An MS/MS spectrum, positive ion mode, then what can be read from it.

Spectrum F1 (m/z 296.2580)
69.0705 100 C5H9+, 279.2314 94 C18H31O2+ loss of NH3, 81.0703 87 C6H9+, 95.0858 75 C7H11+, 83.0860 75 C6H11+, 57.0706 70 C4H9+, 97.1015 57 C7H13+, 71.0861 56 C5H11+, 67.0549 44 C5H7+, 109.1014 40 C8H13+
Identity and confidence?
The ion is C18H34NO2+. Retention time: 311 s.

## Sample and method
Organism: Homo sapiens
Acquired on: Q Exactive
Study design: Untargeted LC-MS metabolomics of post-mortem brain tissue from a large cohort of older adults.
Material: brain tissue
Project: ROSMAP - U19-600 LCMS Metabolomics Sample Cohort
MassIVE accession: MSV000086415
